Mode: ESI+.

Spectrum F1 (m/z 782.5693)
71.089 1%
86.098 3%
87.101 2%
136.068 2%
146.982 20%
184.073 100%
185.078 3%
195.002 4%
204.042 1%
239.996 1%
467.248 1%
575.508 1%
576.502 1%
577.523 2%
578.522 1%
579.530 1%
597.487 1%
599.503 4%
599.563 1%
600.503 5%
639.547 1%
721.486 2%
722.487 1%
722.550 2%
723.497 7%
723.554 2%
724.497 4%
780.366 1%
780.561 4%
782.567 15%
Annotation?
The ion is C42H82NNaO8P+. Class: Glycerophospholipids. tR 8.8 min.
Annotated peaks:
782.567 = precursor
723.497 = C39H73NaO8P+ (loss of C3H9N)
195.002 = C3H9NaO6P+
146.982 = C2H5NaO4P+

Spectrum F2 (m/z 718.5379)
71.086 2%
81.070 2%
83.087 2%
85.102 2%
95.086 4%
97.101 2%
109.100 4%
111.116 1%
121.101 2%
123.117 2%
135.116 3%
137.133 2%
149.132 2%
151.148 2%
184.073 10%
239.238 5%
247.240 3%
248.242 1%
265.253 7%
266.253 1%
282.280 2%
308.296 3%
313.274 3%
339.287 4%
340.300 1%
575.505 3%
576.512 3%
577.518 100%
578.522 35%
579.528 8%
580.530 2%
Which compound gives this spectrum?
The ion is C39H77NO8P+. Class: Glycerophospholipids. tR 9.4 min.
Annotated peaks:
577.518 = C37H69O4+ (loss of C2H8NO4P)
265.253 = C18H33O+
184.073 = C5H15NO4P+
95.086 = C7H11+

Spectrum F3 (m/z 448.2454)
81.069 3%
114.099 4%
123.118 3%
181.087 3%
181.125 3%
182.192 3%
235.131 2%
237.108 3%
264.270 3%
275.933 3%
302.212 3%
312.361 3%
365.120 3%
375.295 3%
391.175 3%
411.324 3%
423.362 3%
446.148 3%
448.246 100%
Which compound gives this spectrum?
No annotation. tR 9.0 min.

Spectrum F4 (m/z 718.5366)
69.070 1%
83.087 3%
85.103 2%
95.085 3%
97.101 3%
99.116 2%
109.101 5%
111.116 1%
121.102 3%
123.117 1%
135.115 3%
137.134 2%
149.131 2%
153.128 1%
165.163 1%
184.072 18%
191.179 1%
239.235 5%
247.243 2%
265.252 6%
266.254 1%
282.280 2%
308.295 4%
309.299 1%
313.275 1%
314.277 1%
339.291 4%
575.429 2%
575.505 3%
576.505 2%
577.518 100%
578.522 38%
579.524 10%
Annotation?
The ion is C39H77NO8P+. Class: Glycerophospholipids. tR 8.9 min.
Annotated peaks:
577.518 = C37H69O4+ (loss of C2H8NO4P)
265.252 = C18H33O+
239.235 = C16H31O+
184.072 = C5H15NO4P+
109.101 = C8H13+

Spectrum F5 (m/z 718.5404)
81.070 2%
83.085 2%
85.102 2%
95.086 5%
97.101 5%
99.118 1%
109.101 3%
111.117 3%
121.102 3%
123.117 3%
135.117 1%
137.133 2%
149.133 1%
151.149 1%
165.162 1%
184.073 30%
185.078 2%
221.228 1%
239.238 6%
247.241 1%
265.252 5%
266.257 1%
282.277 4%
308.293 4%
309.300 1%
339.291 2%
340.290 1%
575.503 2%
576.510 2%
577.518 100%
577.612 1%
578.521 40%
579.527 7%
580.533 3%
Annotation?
The ion is C39H77NO8P+. Class: Glycerophospholipids. tR 8.5 min.
Annotated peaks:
577.518 = C37H69O4+ (loss of C2H8NO4P)
265.252 = C18H33O+
239.238 = C16H31O+
184.073 = C5H15NO4P+
97.101 = C7H13+
95.086 = C7H11+

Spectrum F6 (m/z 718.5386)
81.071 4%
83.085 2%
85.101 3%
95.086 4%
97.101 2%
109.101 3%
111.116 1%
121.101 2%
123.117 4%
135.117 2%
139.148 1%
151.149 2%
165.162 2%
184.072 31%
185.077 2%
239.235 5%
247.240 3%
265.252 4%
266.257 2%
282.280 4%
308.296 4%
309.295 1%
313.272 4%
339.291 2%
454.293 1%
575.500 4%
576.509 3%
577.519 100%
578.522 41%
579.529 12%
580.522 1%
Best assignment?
The ion is C39H77NO8P+. Class: Glycerophospholipids. tR 8.6 min.
Annotated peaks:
577.519 = C37H69O4+ (loss of C2H8NO4P)
265.252 = C18H33O+
239.235 = C16H31O+
184.072 = C5H15NO4P+
123.117 = C9H15+
95.086 = C7H11+

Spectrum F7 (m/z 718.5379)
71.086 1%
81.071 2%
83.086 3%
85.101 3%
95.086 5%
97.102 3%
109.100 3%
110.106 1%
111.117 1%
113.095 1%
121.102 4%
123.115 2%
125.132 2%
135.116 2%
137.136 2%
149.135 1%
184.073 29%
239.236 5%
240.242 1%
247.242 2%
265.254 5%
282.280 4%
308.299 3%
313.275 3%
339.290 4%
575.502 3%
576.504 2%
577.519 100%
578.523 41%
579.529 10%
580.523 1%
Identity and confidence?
The ion is C39H77NO8P+. Class: Glycerophospholipids. tR 8.6 min.
Annotated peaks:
577.519 = C37H69O4+ (loss of C2H8NO4P)
239.236 = C16H31O+
184.073 = C5H15NO4P+
95.086 = C7H11+

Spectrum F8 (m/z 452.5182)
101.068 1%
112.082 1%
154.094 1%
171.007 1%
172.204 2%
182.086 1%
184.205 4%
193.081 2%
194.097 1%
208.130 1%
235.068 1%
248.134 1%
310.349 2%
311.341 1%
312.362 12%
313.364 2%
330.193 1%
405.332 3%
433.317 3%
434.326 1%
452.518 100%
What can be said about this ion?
The ion is C31H66N+. Class: Organonitrogen compounds. tR 9.6 min.
Possible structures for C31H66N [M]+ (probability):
0.29 tris-decyl(methyl)azanium, CCCCCCCCCC[N+](C)(CCCCCCCCCC)CCCCCCCCCC
0.71 something else
Annotated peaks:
452.518 = precursor
312.362 = C21H46N+ (loss of C10H20)
184.205 = C12H26N+

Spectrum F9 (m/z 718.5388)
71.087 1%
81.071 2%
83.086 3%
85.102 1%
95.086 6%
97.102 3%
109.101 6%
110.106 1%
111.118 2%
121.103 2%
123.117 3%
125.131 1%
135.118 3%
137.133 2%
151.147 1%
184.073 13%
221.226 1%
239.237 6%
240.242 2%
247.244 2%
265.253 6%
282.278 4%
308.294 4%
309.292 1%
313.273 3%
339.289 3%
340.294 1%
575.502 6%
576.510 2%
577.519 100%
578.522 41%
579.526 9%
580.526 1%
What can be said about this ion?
The ion is C39H77NO8P+. Class: Glycerophospholipids. tR 9.2 min.
Annotated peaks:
577.519 = C37H69O4+ (loss of C2H8NO4P)
575.502 = C37H67O4+ (loss of C2H10NO4P)
265.253 = C18H33O+
239.237 = C16H31O+
184.073 = C5H15NO4P+
109.101 = C8H13+
95.086 = C7H11+

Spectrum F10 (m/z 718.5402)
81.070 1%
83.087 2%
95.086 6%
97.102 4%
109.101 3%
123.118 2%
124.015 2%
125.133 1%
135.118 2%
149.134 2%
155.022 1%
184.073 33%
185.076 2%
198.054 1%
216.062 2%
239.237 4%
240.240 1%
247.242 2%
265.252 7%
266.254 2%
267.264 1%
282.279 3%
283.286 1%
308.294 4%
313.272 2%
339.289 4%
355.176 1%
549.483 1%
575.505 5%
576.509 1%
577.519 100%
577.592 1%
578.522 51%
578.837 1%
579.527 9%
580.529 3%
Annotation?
The ion is C39H77NO8P+. Class: Glycerophospholipids. tR 8.3 min.
Annotated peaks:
577.519 = C37H69O4+ (loss of C2H8NO4P)
575.505 = C37H67O4+ (loss of C2H10NO4P)
339.289 = C21H39O3+
308.294 = C20H38NO+
265.252 = C18H33O+
184.073 = C5H15NO4P+
95.086 = C7H11+

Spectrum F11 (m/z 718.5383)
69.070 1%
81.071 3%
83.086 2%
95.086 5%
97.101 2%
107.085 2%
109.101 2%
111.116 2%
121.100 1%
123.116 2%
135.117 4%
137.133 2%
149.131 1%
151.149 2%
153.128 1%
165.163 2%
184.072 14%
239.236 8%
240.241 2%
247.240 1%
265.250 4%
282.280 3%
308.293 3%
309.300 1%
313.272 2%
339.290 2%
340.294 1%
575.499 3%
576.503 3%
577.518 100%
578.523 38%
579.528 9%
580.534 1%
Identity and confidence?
The ion is C39H77NO8P+. Class: Glycerophospholipids. tR 9.5 min.
Annotated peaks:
577.518 = C37H69O4+ (loss of C2H8NO4P)
239.236 = C16H31O+
184.072 = C5H15NO4P+
95.086 = C7H11+

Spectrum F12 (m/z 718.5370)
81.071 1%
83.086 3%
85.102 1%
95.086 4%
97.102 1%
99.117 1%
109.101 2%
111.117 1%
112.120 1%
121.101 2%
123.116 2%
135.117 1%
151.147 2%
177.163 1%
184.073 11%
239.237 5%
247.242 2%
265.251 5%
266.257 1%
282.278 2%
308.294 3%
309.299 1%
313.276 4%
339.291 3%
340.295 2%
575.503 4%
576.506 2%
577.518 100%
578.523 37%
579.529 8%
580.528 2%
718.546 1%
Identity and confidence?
The ion is C39H77NO8P+. Class: Glycerophospholipids. tR 9.1 min.
Annotated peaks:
718.546 = precursor
577.518 = C37H69O4+ (loss of C2H8NO4P)
575.503 = C37H67O4+ (loss of C2H10NO4P)
265.251 = C18H33O+
239.237 = C16H31O+
184.073 = C5H15NO4P+

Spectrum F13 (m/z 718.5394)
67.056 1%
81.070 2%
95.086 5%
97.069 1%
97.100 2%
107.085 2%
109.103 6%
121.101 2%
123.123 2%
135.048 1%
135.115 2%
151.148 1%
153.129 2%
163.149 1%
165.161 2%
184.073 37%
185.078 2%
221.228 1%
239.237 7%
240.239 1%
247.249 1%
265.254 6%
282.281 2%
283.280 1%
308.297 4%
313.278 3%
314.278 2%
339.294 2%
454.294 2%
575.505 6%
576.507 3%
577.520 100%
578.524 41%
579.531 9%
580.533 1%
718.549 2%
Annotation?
The ion is C39H77NO8P+. Class: Glycerophospholipids. tR 8.3 min.
Annotated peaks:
579.531 = C37H71O4+ (loss of C2H6NO4P)
577.520 = C37H69O4+ (loss of C2H8NO4P)
575.505 = C37H67O4+ (loss of C2H10NO4P)
239.237 = C16H31O+
184.073 = C5H15NO4P+
95.086 = C7H11+

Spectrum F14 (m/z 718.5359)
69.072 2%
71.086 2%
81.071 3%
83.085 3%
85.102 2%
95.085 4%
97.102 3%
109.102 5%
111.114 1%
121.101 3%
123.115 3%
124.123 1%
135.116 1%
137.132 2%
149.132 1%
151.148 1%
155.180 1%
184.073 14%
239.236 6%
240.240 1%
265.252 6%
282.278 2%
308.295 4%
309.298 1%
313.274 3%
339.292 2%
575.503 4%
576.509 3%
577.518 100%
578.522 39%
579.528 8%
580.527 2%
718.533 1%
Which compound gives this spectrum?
The ion is C39H77NO8P+. Class: Glycerophospholipids. tR 9.5 min.
Annotated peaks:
718.533 = precursor
577.518 = C37H69O4+ (loss of C2H8NO4P)
575.503 = C37H67O4+ (loss of C2H10NO4P)
265.252 = C18H33O+
239.236 = C16H31O+
184.073 = C5H15NO4P+
109.102 = C8H13+
95.085 = C7H11+

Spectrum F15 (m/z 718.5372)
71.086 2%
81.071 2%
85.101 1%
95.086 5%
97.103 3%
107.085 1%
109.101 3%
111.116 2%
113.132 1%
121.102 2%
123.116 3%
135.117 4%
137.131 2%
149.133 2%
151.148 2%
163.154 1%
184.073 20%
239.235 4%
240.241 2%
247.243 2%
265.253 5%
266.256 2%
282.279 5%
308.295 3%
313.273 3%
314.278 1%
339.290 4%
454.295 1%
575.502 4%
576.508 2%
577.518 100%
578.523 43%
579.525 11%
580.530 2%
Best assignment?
The ion is C39H77NO8P+. Class: Glycerophospholipids. tR 8.8 min.
Annotated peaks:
577.518 = C37H69O4+ (loss of C2H8NO4P)
575.502 = C37H67O4+ (loss of C2H10NO4P)
282.279 = C18H36NO+
265.253 = C18H33O+
239.235 = C16H31O+
184.073 = C5H15NO4P+

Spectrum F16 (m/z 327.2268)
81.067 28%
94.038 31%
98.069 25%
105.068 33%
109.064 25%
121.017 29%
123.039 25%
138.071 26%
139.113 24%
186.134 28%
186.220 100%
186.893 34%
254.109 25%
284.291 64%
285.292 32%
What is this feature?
No confident match or formula. tR 9.1 min.

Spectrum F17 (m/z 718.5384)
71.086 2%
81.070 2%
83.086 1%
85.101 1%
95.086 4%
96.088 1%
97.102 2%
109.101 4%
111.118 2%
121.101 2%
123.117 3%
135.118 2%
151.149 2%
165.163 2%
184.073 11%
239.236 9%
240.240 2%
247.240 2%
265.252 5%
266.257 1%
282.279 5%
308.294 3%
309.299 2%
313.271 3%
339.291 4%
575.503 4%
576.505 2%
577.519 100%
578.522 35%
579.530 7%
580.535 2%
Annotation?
The ion is C39H77NO8P+. Class: Glycerophospholipids. tR 9.2 min.
Annotated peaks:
577.519 = C37H69O4+ (loss of C2H8NO4P)
575.503 = C37H67O4+ (loss of C2H10NO4P)
282.279 = C18H36NO+
265.252 = C18H33O+
239.236 = C16H31O+
184.073 = C5H15NO4P+
109.101 = C8H13+

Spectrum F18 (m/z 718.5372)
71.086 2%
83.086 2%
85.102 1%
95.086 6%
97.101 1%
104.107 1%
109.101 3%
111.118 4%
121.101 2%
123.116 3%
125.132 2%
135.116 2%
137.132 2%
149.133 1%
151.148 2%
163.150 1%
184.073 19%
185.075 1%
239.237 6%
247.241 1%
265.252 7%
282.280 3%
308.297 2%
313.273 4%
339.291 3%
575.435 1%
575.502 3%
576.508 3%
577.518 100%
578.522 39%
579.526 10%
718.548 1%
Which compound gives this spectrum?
The ion is C39H77NO8P+. Class: Glycerophospholipids. tR 8.9 min.
Annotated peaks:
577.518 = C37H69O4+ (loss of C2H8NO4P)
265.252 = C18H33O+
239.237 = C16H31O+
184.073 = C5H15NO4P+
95.086 = C7H11+

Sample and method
Instrument: impact
Study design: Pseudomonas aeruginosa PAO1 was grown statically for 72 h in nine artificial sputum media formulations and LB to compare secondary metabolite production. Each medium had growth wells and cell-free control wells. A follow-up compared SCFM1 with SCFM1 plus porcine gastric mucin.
Sample: setting: static 24-well plate, 37 C; run type: medium control; time: 72 h; medium: Cordwell artificial sputum medium
Dataset: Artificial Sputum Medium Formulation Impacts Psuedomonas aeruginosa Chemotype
